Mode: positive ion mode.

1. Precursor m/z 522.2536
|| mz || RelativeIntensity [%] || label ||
|| 120.0797 || 100 || C8H10N+ ||
|| 121.0833 || 10 ||  ||
|| 163.0372 || 10 ||  ||
|| 165.1020 || 61 || C9H13N2O+ ||
|| 212.1028 || 8 || C9H14N3O3+ ||
|| 220.0973 || 20 || C12H14NO3+ ||
|| 229.1163 || 15 || C10H17N2O4+ ||
|| 231.1103 || 8 ||  ||
|| 259.1079 || 17 || C14H15N2O3+ ||
|| 276.1342 || 31 || C14H18N3O3+ ||
|| 291.1699 || 20 || C16H23N2O3+ ||
|| 357.1741 || 12 || C15H25N4O6+ ||
|| 405.1748 || 8 || C19H25N4O6+ ||
|| 520.2388 || 12 ||  ||
Call: Likely formula C24H35N5O8 ([M+H]+, ion C24H36N5O8+). (p = 0.96). Retention 2.6 min.
Ranked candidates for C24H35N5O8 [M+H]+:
- 0.21 CC(C)C(NC(=O)C(CCC(=O)O)NC(=O)C(CCC(N)=O)NC(=O)C(N)Cc1ccccc1)C(=O)O (in silico)
- 0.79 other

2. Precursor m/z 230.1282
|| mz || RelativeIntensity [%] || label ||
|| 107.0488 || 6 || C7H7O+ ||
|| 146.0614 || 4 ||  ||
|| 153.0692 || 6 || C12H9+ ||
|| 159.0675 || 10 ||  ||
|| 160.0740 || 8 || C10H10NO+ ||
|| 169.0640 || 3 || C12H9O+ ||
|| 171.0798 || 5 || C12H11O+ ||
|| 186.0888 || 4 ||  ||
|| 188.0809 || 5 || C10H10N3O+ ||
|| 188.1051 || 6 || C12H14NO+ ||
|| 196.0748 || 7 ||  ||
|| 213.1018 || 44 || C13H13N2O+ ||
|| 214.1036 || 6 ||  ||
|| 230.1274 || 100 || C13H16N3O+ precursor ||
Call: Likely formula C13H15N3O ([M+H]+, ion C13H16N3O+). (p = 0.94). Retention 2.7 min.

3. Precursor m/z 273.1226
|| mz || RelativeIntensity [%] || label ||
|| 103.0527 || 8 || C8H7+ ||
|| 118.0519 || 14 ||  ||
|| 121.0302 || 11 ||  ||
|| 149.0223 || 19 || C8H5O3+ ||
|| 153.0179 || 12 ||  ||
|| 163.0381 || 16 || C9H7O3+ ||
|| 182.0950 || 15 || C13H12N+ ||
|| 187.1252 || 11 ||  ||
|| 209.1066 || 100 || C14H13N2+ ||
|| 210.1127 || 10 ||  ||
|| 215.0697 || 40 || C13H11O3+ ||
|| 216.0724 || 9 ||  ||
|| 255.1112 || 44 || C15H15N2O2+ ||
|| 271.0598 || 11 ||  ||
Call: Likely formula C15H16N2O3 ([M+H]+, ion C15H17N2O3+). (p = 0.77). Retention 2.7 min.

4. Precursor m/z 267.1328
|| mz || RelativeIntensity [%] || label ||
|| 135.0902 || 24 || C8H11N2+ ||
|| 148.0980 || 23 ||  ||
|| 161.1082 || 38 ||  ||
|| 162.1134 || 23 ||  ||
|| 163.0369 || 39 || C9H7O3+ ||
|| 173.1059 || 24 || C11H13N2+ ||
|| 175.1223 || 41 || C11H15N2+ ||
|| 191.1165 || 20 || C11H15N2O+ ||
|| 203.1173 || 42 || C12H15N2O+ ||
|| 208.1181 || 23 ||  ||
|| 219.1122 || 100 || C12H15N2O2+ ||
|| 221.1307 || 23 ||  ||
|| 231.1109 || 23 || C13H15N2O2+ ||
|| 267.1352 || 20 || C13H19N2O4+ precursor ||
Call: Likely formula C13H18N2O4 ([M+H]+, ion C13H19N2O4+). Likely class: Diazines. (p = 0.79). Retention 2.7 min.

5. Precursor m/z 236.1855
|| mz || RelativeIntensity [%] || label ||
|| 121.0782 || 5 ||  ||
|| 133.0712 || 7 ||  ||
|| 135.0901 || 33 || C8H11N2+ ||
|| 136.0749 || 5 ||  ||
|| 136.0985 || 17 ||  ||
|| 147.0884 || 15 ||  ||
|| 149.1048 || 7 ||  ||
|| 153.1022 || 5 ||  ||
|| 161.1032 || 6 ||  ||
|| 162.1143 || 6 ||  ||
|| 175.1216 || 6 || C11H15N2+ ||
|| 176.0937 || 5 ||  ||
|| 177.1376 || 100 || C11H17N2+ ||
|| 178.1415 || 16 ||  ||
Call: Likely formula C12H21N5 ([M+H]+, ion C12H22N5+). (p = 0.98). Retention 2.8 min.

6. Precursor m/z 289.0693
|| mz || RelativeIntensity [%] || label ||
|| 107.0488 || 43 || C7H7O+ ||
|| 121.0277 || 11 || C7H5O2+ ||
|| 135.0438 || 6 || C8H7O2+ ||
|| 149.0219 || 67 || C8H5O3+ ||
|| 153.0172 || 98 || C7H5O4+ ||
|| 154.0206 || 6 ||  ||
|| 167.0330 || 6 || C8H7O4+ ||
|| 169.0641 || 7 || C12H9O+ ||
|| 197.0589 || 9 || C13H9O2+ ||
|| 215.0694 || 100 || C13H11O3+ ||
|| 216.0716 || 13 ||  ||
|| 242.0562 || 6 ||  ||
|| 243.0644 || 11 || C14H11O4+ ||
|| 271.0582 || 6 || C15H11O5+ ||
Call: [M+H]+, C15H12O6, O=C1c2c(O)cc(O)cc2OC(c2ccc(O)cc2)C1O, Dihydrokaempferol [level 2]. Belongs to Phenylpropanoids and polyketides / Flavonoids. Retention 2.8 min.

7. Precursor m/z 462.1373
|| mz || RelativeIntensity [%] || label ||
|| 117.0326 || 3 ||  ||
|| 124.0388 || 36 || C6H6NO2+ ||
|| 125.0416 || 2 ||  ||
|| 145.0271 || 32 || C9H5O2+ ||
|| 146.0306 || 3 ||  ||
|| 149.0590 || 3 ||  ||
|| 177.0536 || 100 || C10H9O3+ ||
|| 178.0572 || 12 ||  ||
|| 182.0479 || 2 ||  ||
|| 208.0289 || 4 ||  ||
|| 321.0961 || 5 || C16H17O7+ ||
Call: Likely formula C22H23NO10 ([M+H]+, ion C22H24NO10+). Likely class: Cinnamic acids and derivatives. (p = 0.95). Retention 2.8 min.
Ranked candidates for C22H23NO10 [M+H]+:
- 0.10 COc1cc(C=CC(=O)OCC2OC(OC(=O)c3cccnc3)C(O)C(O)C2O)ccc1O (in silico)
- 0.06 COc1cc(C=CC(=O)OCC2OC([n+]3cccc(C(=O)[O-])c3)C(O)C(O)C2O)ccc1O (in silico)
- 0.84 other

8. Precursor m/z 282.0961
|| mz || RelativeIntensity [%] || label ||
|| 103.0529 || 13 || C8H7+ ||
|| 120.0803 || 100 || C8H10N+ ||
|| 129.0697 || 8 || C10H9+ ||
|| 144.0797 || 18 || C10H10N+ ||
|| 147.0867 || 7 ||  ||
|| 151.0887 || 6 ||  ||
|| 157.0639 || 13 || C11H9O+ ||
|| 172.0762 || 21 || C11H10NO+ ||
|| 182.0595 || 14 || C12H8NO+ ||
|| 190.0862 || 12 || C11H12NO2+ ||
|| 193.0960 || 10 ||  ||
|| 200.0699 || 20 || C12H10NO2+ ||
|| 202.1061 || 6 ||  ||
|| 263.1740 || 13 ||  ||
Call: Likely formula C13H15NO6 ([M+H]+, ion C13H16NO6+). Likely class: Carboxylic acids and derivatives. (p = 0.95). Retention 2.9 min.
Ranked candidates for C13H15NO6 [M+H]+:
- 0.13 O=C(O)CC(O)C(=O)NC(Cc1ccccc1)C(=O)O (in silico)
- 0.07 O=C(CC(O)C(=O)O)NC(Cc1ccccc1)C(=O)O (in silico)
- 0.80 other

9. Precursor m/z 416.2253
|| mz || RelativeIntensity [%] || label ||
|| 99.0430 || 11 || C5H7O2+ ||
|| 102.0915 || 9 || C5H12NO+ ||
|| 115.0383 || 13 || C5H7O3+ ||
|| 120.0812 || 8 || C8H10N+ ||
|| 123.1169 || 42 || C9H15+ ||
|| 129.1002 || 7 ||  ||
|| 145.0492 || 25 || C6H9O4+ ||
|| 159.0654 || 29 || C7H11O4+ ||
|| 202.1064 || 92 || C9H16NO4+ ||
|| 216.1218 || 100 || C10H18NO4+ ||
|| 217.1258 || 14 ||  ||
|| 222.1119 || 9 || C12H16NO3+ ||
|| 414.1967 || 13 ||  ||
|| 416.2225 || 30 || C20H34NO8+ precursor ||
Call: Likely formula C20H33NO8 ([M+H]+, ion C20H34NO8+). (p = 0.93). Retention 2.9 min.
Ranked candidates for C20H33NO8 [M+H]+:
- 0.17 COC(=O)CCC(=O)OCCN1C(C)(C)CC(OC(=O)CCC(=O)O)CC1(C)C (in silico)
- 0.83 other

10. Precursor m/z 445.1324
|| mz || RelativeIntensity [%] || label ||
|| 117.0327 || 4 ||  ||
|| 141.0175 || 3 ||  ||
|| 145.0278 || 33 || C9H5O2+ ||
|| 146.0305 || 3 ||  ||
|| 149.0576 || 4 ||  ||
|| 163.0378 || 5 || C9H7O3+ ||
|| 177.0537 || 100 || C10H9O3+ ||
|| 178.0569 || 12 ||  ||
Call: Likely formula C19H24O12 ([M+H]+, ion C19H25O12+). Likely class: Organooxygen compounds. (p = 0.99). Retention 3.0 min.

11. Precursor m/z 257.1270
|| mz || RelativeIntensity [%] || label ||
|| 93.0562 || 6 ||  ||
|| 95.0571 || 4 ||  ||
|| 109.0735 || 7 ||  ||
|| 120.0675 || 14 ||  ||
|| 121.0744 || 7 || C7H9N2+ ||
|| 125.0464 || 100 ||  ||
|| 126.0493 || 9 ||  ||
|| 148.0622 || 5 ||  ||
|| 166.0724 || 9 ||  ||
|| 169.0754 || 5 || C11H9N2+ ||
|| 211.1219 || 31 || C14H15N2+ ||
|| 212.1244 || 4 ||  ||
|| 229.0952 || 5 || C13H13N2O2+ ||
|| 257.1274 || 57 || C15H17N2O2+ precursor ||
Call: Ion formula C15H17N2O2+; adduct and structure open. Likely class: Carboxylic acids and derivatives. (p = 0.95). Retention 3.0 min.

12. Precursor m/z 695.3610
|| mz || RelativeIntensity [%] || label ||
|| 221.1272 || 2 || C12H17N2O2+ ||
|| 222.1112 || 31 || C12H16NO3+ ||
|| 223.1141 || 4 ||  ||
|| 236.1263 || 1 ||  ||
|| 293.1844 || 17 || C16H25N2O3+ ||
|| 294.1875 || 3 ||  ||
|| 457.2306 || 4 ||  ||
|| 458.2345 || 1 ||  ||
|| 474.2576 || 2 ||  ||
|| 513.3043 || 2 ||  ||
|| 531.3146 || 4 || C28H43N4O6+ ||
|| 532.3170 || 1 ||  ||
|| 678.3381 || 1 ||  ||
|| 695.3608 || 100 || C37H51N4O9+ precursor ||
Call: Likely formula C37H50N4O9 ([M+H]+, ion C37H51N4O9+). Likely class: Phenols. (p = 0.99). Retention 3.2 min.
Ranked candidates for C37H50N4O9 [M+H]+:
- 0.19 NCCCN(CCCCN(CCCNC(=O)CCc1ccc(O)c(O)c1)C(=O)CCc1ccc(O)c(O)c1)C(=O)CCc1ccc(O)c(O)c1
- 0.19 O=C(CCc1ccc(O)c(O)c1)NCCCNCCCCN(CCCNC(=O)CCc1ccc(O)c(O)c1)C(=O)CCc1ccc(O)c(O)c1 (in silico)
- 0.62 other

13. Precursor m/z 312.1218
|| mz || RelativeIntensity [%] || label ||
|| 89.0387 || 3 ||  ||
|| 117.0331 || 26 || C8H5O+ ||
|| 118.0367 || 3 ||  ||
|| 134.0339 || 5 ||  ||
|| 135.0422 || 2 ||  ||
|| 145.0272 || 100 || C9H5O2+ ||
|| 146.0315 || 9 ||  ||
|| 149.0590 || 30 || C9H9O2+ ||
|| 177.0532 || 95 || C10H9O3+ ||
|| 178.0567 || 7 ||  ||
Call: Ion formula C18H18NO4+; adduct and structure open. (p = 1.00). Retention 3.4 min.

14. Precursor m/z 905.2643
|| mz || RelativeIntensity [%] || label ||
|| 121.0278 || 36 || C7H5O2+ ||
|| 147.0428 || 80 || C9H7O2+ ||
|| 148.0465 || 6 ||  ||
|| 213.0893 || 5 || C14H13O2+ ||
|| 271.0586 || 43 || C15H11O5+ ||
|| 272.0626 || 6 ||  ||
|| 275.0881 || 5 || C15H15O5+ ||
|| 289.0694 || 100 || C15H13O6+ ||
|| 290.0723 || 17 ||  ||
|| 293.1007 || 65 || C15H17O6+ ||
|| 294.1036 || 12 ||  ||
|| 313.0685 || 5 || C17H13O6+ ||
|| 433.1104 || 10 || C21H21O10+ ||
|| 725.2010 || 7 || C36H37O16+ ||
Call: Likely formula C42H48O22 ([M+H]+, ion C42H49O22+). (p = 0.93). Retention 3.4 min.
Ranked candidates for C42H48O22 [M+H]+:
- 0.13 CC1OC(OCC2OC(OC3=C(c4ccc(O)c(O)c4)OC4=CC(O)C=C(OC5OC(CO)C(O)C(O)C5O)C4=C3)C(O)C(O)C2O)C(O)C(O)C1OC(=O)C=Cc1ccc(O)cc1 (in silico)
- 0.87 other

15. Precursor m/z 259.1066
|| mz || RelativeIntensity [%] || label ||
|| 91.0541 || 18 || C7H7+ ||
|| 103.0537 || 29 || C8H7+ ||
|| 105.0676 || 4 ||  ||
|| 107.0489 || 22 || C7H7O+ ||
|| 131.0482 || 23 || C9H7O+ ||
|| 143.0854 || 9 || C11H11+ ||
|| 153.0684 || 9 || C12H9+ ||
|| 155.0726 || 10 ||  ||
|| 168.0800 || 29 || C12H10N+ ||
|| 169.0853 || 5 ||  ||
|| 170.0954 || 100 || C12H12N+ ||
|| 171.1003 || 14 ||  ||
|| 216.1021 || 30 || C13H14NO2+ ||
|| 242.0783 || 7 || C14H12NO3+ ||
Call: Likely formula C14H14N2O3 ([M+H]+, ion C14H15N2O3+). (p = 0.99). Retention 3.5 min.
Ranked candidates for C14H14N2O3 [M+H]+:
- 0.09 NC(=O)c1cccn1C(Cc1ccccc1)C(=O)O (in silico)
- 0.08 NC(=O)c1ccn(C(Cc2ccccc2)C(=O)O)c1 (in silico)
- 0.83 other

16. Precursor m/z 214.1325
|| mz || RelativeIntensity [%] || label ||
|| 91.0533 || 4 || C7H7+ ||
|| 129.0681 || 7 || C10H9+ ||
|| 143.0719 || 9 ||  ||
|| 144.0782 || 9 ||  ||
|| 153.0674 || 8 ||  ||
|| 154.0758 || 4 ||  ||
|| 155.0847 || 11 || C12H11+ ||
|| 156.0820 || 4 ||  ||
|| 172.0873 || 7 || C10H10N3+ ||
|| 172.1116 || 13 || C12H14N+ ||
|| 180.0771 || 10 ||  ||
|| 197.1061 || 65 || C13H13N2+ ||
|| 198.1072 || 9 ||  ||
|| 214.1331 || 100 || C13H16N3+ precursor ||
Call: Likely formula C13H15N3 ([M+H]+, ion C13H16N3+). (p = 0.98). Retention 3.6 min.

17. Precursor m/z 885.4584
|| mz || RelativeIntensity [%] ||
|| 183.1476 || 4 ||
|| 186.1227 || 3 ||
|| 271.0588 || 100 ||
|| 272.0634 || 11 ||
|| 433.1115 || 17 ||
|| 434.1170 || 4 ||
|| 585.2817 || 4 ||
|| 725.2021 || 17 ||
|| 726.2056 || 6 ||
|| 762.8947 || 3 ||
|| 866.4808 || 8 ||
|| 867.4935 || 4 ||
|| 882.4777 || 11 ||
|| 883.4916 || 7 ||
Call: Unknown. Retention 3.6 min.

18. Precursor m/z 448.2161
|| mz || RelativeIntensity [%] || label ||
|| 107.0850 || 7 || C8H11+ ||
|| 125.0590 || 21 || C7H9O2+ ||
|| 143.0673 || 10 ||  ||
|| 145.0999 || 29 || C11H13+ ||
|| 147.1162 || 7 || C11H15+ ||
|| 159.1157 || 12 || C12H15+ ||
|| 163.1107 || 100 || C11H15O+ ||
|| 164.1139 || 17 ||  ||
|| 173.0944 || 25 || C12H13O+ ||
|| 187.1117 || 24 || C13H15O+ ||
|| 191.1051 || 26 || C12H15O2+ ||
|| 205.1217 || 14 || C13H17O2+ ||
|| 215.1054 || 29 || C14H15O2+ ||
|| 233.1157 || 24 || C14H17O3+ ||
Call: Likely formula C20H30O10 ([M+NH4]+, ion C20H34NO10+). (p = 0.96). Retention 3.7 min.
Ranked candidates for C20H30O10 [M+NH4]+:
- 0.41 CC(C=CC(=O)O)=CC=CCC(OC1OC(CO)C(O)C(O)C1O)C(C)CC(=O)O
- 0.59 other

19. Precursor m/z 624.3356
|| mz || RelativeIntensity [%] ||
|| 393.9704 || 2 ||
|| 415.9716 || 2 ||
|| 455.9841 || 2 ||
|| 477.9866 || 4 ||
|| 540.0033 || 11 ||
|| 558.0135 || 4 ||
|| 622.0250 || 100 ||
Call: Unassigned. Retention 3.7 min.

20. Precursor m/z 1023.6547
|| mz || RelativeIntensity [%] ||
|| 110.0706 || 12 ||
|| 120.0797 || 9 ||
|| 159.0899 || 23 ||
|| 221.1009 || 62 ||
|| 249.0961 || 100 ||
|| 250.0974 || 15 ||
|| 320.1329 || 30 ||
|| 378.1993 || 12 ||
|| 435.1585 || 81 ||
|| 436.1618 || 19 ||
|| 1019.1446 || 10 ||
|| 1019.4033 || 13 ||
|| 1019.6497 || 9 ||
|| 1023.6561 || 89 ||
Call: No confident match or formula. Retention 3.9 min.

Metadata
Species: Solanum tuberosum
Acquired on: maXis
Study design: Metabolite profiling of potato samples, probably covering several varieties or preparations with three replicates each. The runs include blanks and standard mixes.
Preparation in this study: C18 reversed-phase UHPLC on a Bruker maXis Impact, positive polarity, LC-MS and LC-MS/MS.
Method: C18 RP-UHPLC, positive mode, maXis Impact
Dataset: Food potato 2018
